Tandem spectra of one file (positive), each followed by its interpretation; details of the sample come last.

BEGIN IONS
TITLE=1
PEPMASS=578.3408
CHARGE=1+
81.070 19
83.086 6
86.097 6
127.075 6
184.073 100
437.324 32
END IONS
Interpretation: Composition C28H53NO9P+; not identified further. Likely class: Glycerophospholipids. Retention 1538 s.
Fragment ions: m/z 184.073 C5H15NO4P+; m/z 127.075 C7H11O2+; m/z 86.097 C5H12N+; m/z 83.086 C6H11+; m/z 81.070 C6H9+

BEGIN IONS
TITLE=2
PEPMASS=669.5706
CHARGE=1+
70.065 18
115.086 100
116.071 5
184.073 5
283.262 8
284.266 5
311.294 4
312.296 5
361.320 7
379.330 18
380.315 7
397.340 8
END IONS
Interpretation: C39H77N2O6+; most likely C39H76N2O6 as [M+H]+. No structure assigned. Likely class: Carboxylic acids and derivatives. Retention 1544 s.
Fragment ions: m/z 397.340 C23H45N2O3+; m/z 380.315 C23H42NO3+; m/z 379.330 C23H43N2O2+; m/z 361.320 C23H41N2O+; m/z 311.294 C20H39O2+; m/z 283.262 C18H35O2+; m/z 116.071 C5H10NO2+; m/z 115.086 C5H11N2O+; m/z 70.065 C4H8N+

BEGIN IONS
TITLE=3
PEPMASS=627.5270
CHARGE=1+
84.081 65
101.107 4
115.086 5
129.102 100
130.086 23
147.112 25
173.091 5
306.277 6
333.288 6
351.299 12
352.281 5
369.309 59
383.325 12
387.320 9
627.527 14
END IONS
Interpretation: C36H71N2O6+; most likely C36H70N2O6 as [M+H]+. No structure assigned. Likely class: Carboxylic acids and derivatives. Retention 1560 s.
Fragment ions: m/z 627.527 C36H71N2O6+ (precursor); m/z 387.320 C21H43N2O4+; m/z 383.325 C22H43N2O3+; m/z 369.309 C21H41N2O3+; m/z 351.299 C21H39N2O2+; m/z 333.288 C21H37N2O+; m/z 173.091 C7H13N2O3+; m/z 147.112 C6H15N2O2+; m/z 130.086 C6H12NO2+; m/z 129.102 C6H13N2O+; m/z 115.086 C5H11N2O+; m/z 101.107 C5H13N2+; m/z 84.081 C5H10N+

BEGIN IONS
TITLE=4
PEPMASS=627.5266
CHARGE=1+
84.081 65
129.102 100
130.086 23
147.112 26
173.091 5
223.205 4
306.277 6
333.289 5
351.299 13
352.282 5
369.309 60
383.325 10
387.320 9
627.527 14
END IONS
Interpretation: C36H71N2O6+; most likely C36H70N2O6 as [M+H]+. No structure assigned. Likely class: Carboxylic acids and derivatives. Retention 1550 s.
Fragment ions: m/z 627.527 C36H71N2O6+ (precursor); m/z 387.320 C21H43N2O4+; m/z 383.325 C22H43N2O3+; m/z 369.309 C21H41N2O3+; m/z 333.289 C21H37N2O+; m/z 223.205 C15H27O+; m/z 173.091 C7H13N2O3+; m/z 147.112 C6H15N2O2+; m/z 130.086 C6H12NO2+; m/z 129.102 C6H13N2O+; m/z 84.081 C5H10N+

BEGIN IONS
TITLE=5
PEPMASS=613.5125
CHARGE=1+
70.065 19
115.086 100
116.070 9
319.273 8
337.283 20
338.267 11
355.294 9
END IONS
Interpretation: C35H69N2O6+; most likely C35H68N2O6 as [M+H]+. No structure assigned. Likely class: Carboxylic acids and derivatives. Retention 1534 s.
Fragment ions: m/z 355.294 C20H39N2O3+; m/z 338.267 C20H36NO3+; m/z 337.283 C20H37N2O2+; m/z 116.070 C5H10NO2+; m/z 115.086 C5H11N2O+; m/z 70.065 C4H8N+
Possible structures for C35H68N2O6 [M+H]+ (probability): CC(C)CCCCCCCCCC(O)CC(=O)OC(CCCCCCCCCC(C)C)CC(=O)NC(CCCN)C(=O)O (in silico) (0.13); something else (0.87)

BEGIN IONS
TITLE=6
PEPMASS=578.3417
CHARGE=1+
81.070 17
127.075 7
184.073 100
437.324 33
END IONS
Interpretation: Composition C28H53NO9P+; not identified further. Retention 1550 s.
Fragment ions: m/z 437.324 C26H45O5+ (C2H8NO4P lost); m/z 184.073 C5H15NO4P+; m/z 127.075 C7H11O2+; m/z 81.070 C6H9+

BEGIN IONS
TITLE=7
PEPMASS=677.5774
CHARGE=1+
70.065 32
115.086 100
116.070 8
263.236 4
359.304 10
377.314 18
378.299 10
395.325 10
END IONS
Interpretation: C41H77N2O5+; most likely C41H76N2O5 as [M+H]+. No structure assigned. Likely class: Carboxylic acids and derivatives. Retention 1543 s.
Fragment ions: m/z 395.325 C23H43N2O3+; m/z 378.299 C23H40NO3+; m/z 377.314 C23H41N2O2+; m/z 359.304 C23H39N2O+; m/z 263.236 C18H31O+; m/z 116.070 C5H10NO2+; m/z 115.086 C5H11N2O+; m/z 70.065 C4H8N+
Possible structures for C41H76N2O5 [M+H]+ (probability): CCCCCCCCC=CCCCCCCCC(=O)OC(C=CCCCCCCCC)CCCCCCC(=O)NC(CCCN)C(=O)O (0.06); CCCCCCCCC=CCCCCCCCC(=O)OC(CCCCCC=CCCCCCCCC)CC(=O)NC(CCCN)C(=O)O (in silico) (0.05); something else (0.89)

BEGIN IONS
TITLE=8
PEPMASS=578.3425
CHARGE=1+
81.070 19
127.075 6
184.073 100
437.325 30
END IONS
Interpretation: Composition C28H53NO9P+; not identified further. Retention 1562 s.
Fragment ions: m/z 437.325 C26H45O5+ (C2H8NO4P lost); m/z 184.073 C5H15NO4P+; m/z 127.075 C7H11O2+; m/z 81.070 C6H9+

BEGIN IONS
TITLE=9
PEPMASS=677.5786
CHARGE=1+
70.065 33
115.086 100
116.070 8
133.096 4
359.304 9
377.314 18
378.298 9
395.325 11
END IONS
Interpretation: C41H77N2O5+; most likely C41H76N2O5 as [M+H]+. No structure assigned. Likely class: Carboxylic acids and derivatives. Retention 1564 s.
Fragment ions: m/z 395.325 C23H43N2O3+; m/z 378.298 C23H40NO3+; m/z 133.096 C5H13N2O2+; m/z 116.070 C5H10NO2+; m/z 115.086 C5H11N2O+; m/z 70.065 C4H8N+
Possible structures for C41H76N2O5 [M+H]+ (probability): CCCCCCCCC=CCCCCCCCC(=O)OC(C=CCCCCCCCC)CCCCCCC(=O)NC(CCCN)C(=O)O (0.06); CCCCCCCCC=CCCCCCCCC(=O)OC(CCCCCC=CCCCCCCCC)CC(=O)NC(CCCN)C(=O)O (in silico) (0.05); something else (0.89)

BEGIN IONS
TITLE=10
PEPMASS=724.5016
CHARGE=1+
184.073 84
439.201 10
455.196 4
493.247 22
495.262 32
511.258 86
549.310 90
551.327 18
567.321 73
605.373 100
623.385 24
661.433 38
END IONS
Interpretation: No confident match or formula. Retention 1571 s.

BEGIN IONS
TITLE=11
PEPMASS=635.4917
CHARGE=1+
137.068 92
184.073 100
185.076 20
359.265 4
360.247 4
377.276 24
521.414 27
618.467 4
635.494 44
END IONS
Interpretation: Unassigned. Retention 1549 s.

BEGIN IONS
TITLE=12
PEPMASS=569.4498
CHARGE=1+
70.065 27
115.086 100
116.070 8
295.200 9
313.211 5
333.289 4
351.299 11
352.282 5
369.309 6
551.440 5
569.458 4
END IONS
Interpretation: C32H61N2O6+; most likely C32H60N2O6 as [M+H]+. No structure assigned. Likely class: Carboxylic acids and derivatives. Retention 1544 s.
Fragment ions: m/z 569.458 C32H61N2O6+ (precursor); m/z 551.440 C32H59N2O5+ (H2O lost); m/z 369.309 C21H41N2O3+; m/z 351.299 C21H39N2O2+; m/z 333.289 C21H37N2O+; m/z 313.211 C16H29N2O4+; m/z 116.070 C5H10NO2+; m/z 115.086 C5H11N2O+; m/z 70.065 C4H8N+

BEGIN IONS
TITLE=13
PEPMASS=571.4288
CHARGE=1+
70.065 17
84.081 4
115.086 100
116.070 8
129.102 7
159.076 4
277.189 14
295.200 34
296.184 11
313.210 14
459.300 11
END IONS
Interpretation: C31H59N2O7+; most likely C31H58N2O7 as [M+H]+. No structure assigned. Likely class: Carboxylic acids and derivatives. Retention 1566 s.
Fragment ions: m/z 295.200 C16H27N2O3+; m/z 159.076 C6H11N2O3+; m/z 129.102 C6H13N2O+; m/z 116.070 C5H10NO2+; m/z 115.086 C5H11N2O+; m/z 84.081 C5H10N+; m/z 70.065 C4H8N+

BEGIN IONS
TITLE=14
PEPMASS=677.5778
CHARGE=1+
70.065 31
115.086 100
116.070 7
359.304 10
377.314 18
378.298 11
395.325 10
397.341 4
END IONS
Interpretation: C41H77N2O5+; most likely C41H76N2O5 as [M+H]+. No structure assigned. Likely class: Carboxylic acids and derivatives. Retention 1553 s.
Fragment ions: m/z 397.341 C23H45N2O3+; m/z 395.325 C23H43N2O3+; m/z 378.298 C23H40NO3+; m/z 377.314 C23H41N2O2+; m/z 359.304 C23H39N2O+; m/z 116.070 C5H10NO2+; m/z 115.086 C5H11N2O+; m/z 70.065 C4H8N+
Possible structures for C41H76N2O5 [M+H]+ (probability): CCCCCCCCC=CCCCCCCCC(=O)OC(C=CCCCCCCCC)CCCCCCC(=O)NC(CCCN)C(=O)O (0.06); CCCCCCCCC=CCCCCCCCC(=O)OC(CCCCCC=CCCCCCCCC)CC(=O)NC(CCCN)C(=O)O (in silico) (0.05); something else (0.89)

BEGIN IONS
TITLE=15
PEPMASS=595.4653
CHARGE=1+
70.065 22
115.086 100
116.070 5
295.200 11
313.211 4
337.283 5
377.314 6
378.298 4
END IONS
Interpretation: C34H63N2O6+; most likely C34H62N2O6 as [M+H]+. No structure assigned. Retention 1557 s.
Fragment ions: m/z 378.298 C23H40NO3+; m/z 377.314 C23H41N2O2+; m/z 337.283 C20H37N2O2+; m/z 313.211 C16H29N2O4+; m/z 295.200 C16H27N2O3+; m/z 116.070 C5H10NO2+; m/z 115.086 C5H11N2O+; m/z 70.065 C4H8N+

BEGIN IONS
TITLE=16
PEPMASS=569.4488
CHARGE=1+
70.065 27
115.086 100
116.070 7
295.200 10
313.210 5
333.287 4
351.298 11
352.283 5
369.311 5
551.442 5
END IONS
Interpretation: C32H61N2O6+; most likely C32H60N2O6 as [M+H]+. No structure assigned. Likely class: Carboxylic acids and derivatives. Retention 1555 s.
Fragment ions: m/z 551.442 C32H59N2O5+ (H2O lost); m/z 369.311 C21H41N2O3+; m/z 352.283 C21H38NO3+; m/z 295.200 C16H27N2O3+; m/z 116.070 C5H10NO2+; m/z 115.086 C5H11N2O+; m/z 70.065 C4H8N+

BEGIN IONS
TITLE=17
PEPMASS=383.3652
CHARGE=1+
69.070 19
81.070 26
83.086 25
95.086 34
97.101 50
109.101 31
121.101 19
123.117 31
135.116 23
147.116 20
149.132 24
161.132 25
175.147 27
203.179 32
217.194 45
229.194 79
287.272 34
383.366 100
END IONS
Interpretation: Composition C28H47+; not identified further. Retention 1569 s.
Fragment ions: m/z 383.366 C28H47+ (precursor); m/z 287.272 C21H35+ (C7H12 lost); m/z 229.194 C17H25+ (C11H22 lost); m/z 217.194 C16H25+ (C12H22 lost); m/z 203.179 C15H23+ (C13H24 lost); m/z 175.147 C13H19+; m/z 161.132 C12H17+; m/z 149.132 C11H17+; m/z 147.116 C11H15+; m/z 135.116 C10H15+; m/z 123.117 C9H15+; m/z 121.101 C9H13+; m/z 109.101 C8H13+; m/z 97.101 C7H13+; m/z 95.086 C7H11+; m/z 83.086 C6H11+; m/z 81.070 C6H9+; m/z 69.070 C5H9+

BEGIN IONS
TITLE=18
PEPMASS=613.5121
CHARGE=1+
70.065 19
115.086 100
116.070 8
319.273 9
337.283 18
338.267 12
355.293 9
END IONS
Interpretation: C35H69N2O6+; most likely C35H68N2O6 as [M+H]+. No structure assigned. Likely class: Carboxylic acids and derivatives. Retention 1544 s.
Fragment ions: m/z 337.283 C20H37N2O2+; m/z 319.273 C20H35N2O+; m/z 116.070 C5H10NO2+; m/z 115.086 C5H11N2O+; m/z 70.065 C4H8N+
Possible structures for C35H68N2O6 [M+H]+ (probability): CC(C)CCCCCCCCCC(O)CC(=O)OC(CCCCCCCCCC(C)C)CC(=O)NC(CCCN)C(=O)O (in silico) (0.13); something else (0.87)

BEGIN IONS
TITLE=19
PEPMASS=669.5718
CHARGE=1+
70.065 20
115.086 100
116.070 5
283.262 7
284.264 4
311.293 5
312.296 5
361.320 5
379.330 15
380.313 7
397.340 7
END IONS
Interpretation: C39H77N2O6+; most likely C39H76N2O6 as [M+H]+. No structure assigned. Retention 1533 s.
Fragment ions: m/z 397.340 C23H45N2O3+; m/z 379.330 C23H43N2O2+; m/z 361.320 C23H41N2O+; m/z 116.070 C5H10NO2+; m/z 115.086 C5H11N2O+; m/z 70.065 C4H8N+

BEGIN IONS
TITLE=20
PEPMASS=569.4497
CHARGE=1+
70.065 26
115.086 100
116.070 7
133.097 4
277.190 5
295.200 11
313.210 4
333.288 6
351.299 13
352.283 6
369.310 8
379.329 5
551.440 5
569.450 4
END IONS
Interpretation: C32H61N2O6+; most likely C32H60N2O6 as [M+H]+. No structure assigned. Retention 1566 s.
Fragment ions: m/z 569.450 C32H61N2O6+ (precursor); m/z 551.440 C32H59N2O5+ (H2O lost); m/z 369.310 C21H41N2O3+; m/z 352.283 C21H38NO3+; m/z 351.299 C21H39N2O2+; m/z 333.288 C21H37N2O+; m/z 277.190 C16H25N2O2+; m/z 133.097 C5H13N2O2+; m/z 116.070 C5H10NO2+; m/z 115.086 C5H11N2O+; m/z 70.065 C4H8N+

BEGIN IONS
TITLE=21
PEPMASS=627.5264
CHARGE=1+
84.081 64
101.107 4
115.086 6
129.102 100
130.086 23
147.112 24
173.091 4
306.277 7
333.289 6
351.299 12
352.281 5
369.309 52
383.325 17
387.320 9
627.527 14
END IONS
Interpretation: C36H71N2O6+; most likely C36H70N2O6 as [M+H]+. No structure assigned. Retention 1571 s.
Fragment ions: m/z 627.527 C36H71N2O6+ (precursor); m/z 387.320 C21H43N2O4+; m/z 383.325 C22H43N2O3+; m/z 369.309 C21H41N2O3+; m/z 351.299 C21H39N2O2+; m/z 333.289 C21H37N2O+; m/z 173.091 C7H13N2O3+; m/z 147.112 C6H15N2O2+; m/z 130.086 C6H12NO2+; m/z 129.102 C6H13N2O+; m/z 115.086 C5H11N2O+; m/z 101.107 C5H13N2+; m/z 84.081 C5H10N+

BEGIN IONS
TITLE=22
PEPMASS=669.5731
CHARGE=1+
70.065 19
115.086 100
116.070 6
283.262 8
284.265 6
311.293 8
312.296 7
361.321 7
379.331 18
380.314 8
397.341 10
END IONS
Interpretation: C39H77N2O6+; most likely C39H76N2O6 as [M+H]+. No structure assigned. Likely class: Carboxylic acids and derivatives. Retention 1566 s.
Fragment ions: m/z 397.341 C23H45N2O3+; m/z 380.314 C23H42NO3+; m/z 379.331 C23H43N2O2+; m/z 361.321 C23H41N2O+; m/z 311.293 C20H39O2+; m/z 283.262 C18H35O2+; m/z 116.070 C5H10NO2+; m/z 115.086 C5H11N2O+; m/z 70.065 C4H8N+

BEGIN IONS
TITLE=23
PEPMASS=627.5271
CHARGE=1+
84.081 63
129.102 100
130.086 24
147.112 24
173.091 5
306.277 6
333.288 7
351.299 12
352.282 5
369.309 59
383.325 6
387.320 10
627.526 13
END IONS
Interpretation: C36H71N2O6+; most likely C36H70N2O6 as [M+H]+. No structure assigned. Likely class: Carboxylic acids and derivatives. Retention 1539 s.
Fragment ions: m/z 627.526 C36H71N2O6+ (precursor); m/z 333.288 C21H37N2O+; m/z 173.091 C7H13N2O3+; m/z 147.112 C6H15N2O2+; m/z 130.086 C6H12NO2+; m/z 129.102 C6H13N2O+; m/z 84.081 C5H10N+

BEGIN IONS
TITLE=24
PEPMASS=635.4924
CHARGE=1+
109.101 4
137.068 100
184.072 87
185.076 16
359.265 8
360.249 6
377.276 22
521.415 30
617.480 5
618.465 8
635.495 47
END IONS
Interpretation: Unknown. Retention 1571 s.

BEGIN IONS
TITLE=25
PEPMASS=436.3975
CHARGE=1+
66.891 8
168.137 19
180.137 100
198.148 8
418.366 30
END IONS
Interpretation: No annotation. Retention 1554 s.

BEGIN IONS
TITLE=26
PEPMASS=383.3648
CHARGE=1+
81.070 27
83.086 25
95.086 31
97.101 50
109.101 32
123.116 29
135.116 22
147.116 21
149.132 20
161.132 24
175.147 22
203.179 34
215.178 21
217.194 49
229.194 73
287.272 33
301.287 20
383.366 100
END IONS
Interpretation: Composition C28H47+; not identified further. Retention 1559 s.
Fragment ions: m/z 383.366 C28H47+ (precursor); m/z 301.287 C22H37+ (C6H10 lost); m/z 229.194 C17H25+ (C11H22 lost); m/z 217.194 C16H25+ (C12H22 lost); m/z 215.178 C16H23+ (C12H24 lost); m/z 203.179 C15H23+ (C13H24 lost); m/z 175.147 C13H19+; m/z 161.132 C12H17+; m/z 149.132 C11H17+; m/z 147.116 C11H15+; m/z 135.116 C10H15+; m/z 123.116 C9H15+; m/z 109.101 C8H13+; m/z 97.101 C7H13+; m/z 95.086 C7H11+; m/z 83.086 C6H11+; m/z 81.070 C6H9+

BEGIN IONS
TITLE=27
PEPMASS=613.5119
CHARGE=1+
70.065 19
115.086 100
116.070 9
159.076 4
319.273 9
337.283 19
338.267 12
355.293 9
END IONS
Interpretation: C35H69N2O6+; most likely C35H68N2O6 as [M+H]+. No structure assigned. Likely class: Carboxylic acids and derivatives. Retention 1555 s.
Fragment ions: m/z 338.267 C20H36NO3+; m/z 159.076 C6H11N2O3+; m/z 116.070 C5H10NO2+; m/z 115.086 C5H11N2O+; m/z 70.065 C4H8N+
Possible structures for C35H68N2O6 [M+H]+ (probability): CC(C)CCCCCCCCCC(O)CC(=O)OC(CCCCCCCCCC(C)C)CC(=O)NC(CCCN)C(=O)O (in silico) (0.13); something else (0.87)

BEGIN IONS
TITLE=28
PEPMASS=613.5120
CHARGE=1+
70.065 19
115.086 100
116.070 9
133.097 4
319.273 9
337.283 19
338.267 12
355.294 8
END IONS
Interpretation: C35H69N2O6+; most likely C35H68N2O6 as [M+H]+. No structure assigned. Likely class: Carboxylic acids and derivatives. Retention 1565 s.
Fragment ions: m/z 355.294 C20H39N2O3+; m/z 337.283 C20H37N2O2+; m/z 319.273 C20H35N2O+; m/z 133.097 C5H13N2O2+; m/z 116.070 C5H10NO2+; m/z 115.086 C5H11N2O+; m/z 70.065 C4H8N+
Possible structures for C35H68N2O6 [M+H]+ (probability): CC(C)CCCCCCCCCC(O)CC(=O)OC(CCCCCCCCCC(C)C)CC(=O)NC(CCCN)C(=O)O (in silico) (0.13); something else (0.87)

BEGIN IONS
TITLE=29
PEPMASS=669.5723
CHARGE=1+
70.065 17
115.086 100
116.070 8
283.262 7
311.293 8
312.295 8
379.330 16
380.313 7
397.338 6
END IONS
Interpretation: C39H77N2O6+; most likely C39H76N2O6 as [M+H]+. No structure assigned. Retention 1555 s.
Fragment ions: m/z 379.330 C23H43N2O2+; m/z 311.293 C20H39O2+; m/z 283.262 C18H35O2+; m/z 116.070 C5H10NO2+; m/z 115.086 C5H11N2O+; m/z 70.065 C4H8N+

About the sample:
Organism: Polaribacter porphyrae
Mass spectrometer: Q Exactive Plus
Preparation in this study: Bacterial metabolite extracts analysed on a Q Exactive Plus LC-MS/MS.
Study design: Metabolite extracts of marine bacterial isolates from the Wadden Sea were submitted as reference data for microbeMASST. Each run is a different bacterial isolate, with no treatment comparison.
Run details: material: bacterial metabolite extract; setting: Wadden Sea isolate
Project: microbeMASST submission MPI Bremen
Tags: Bacteria, Metabolite extract
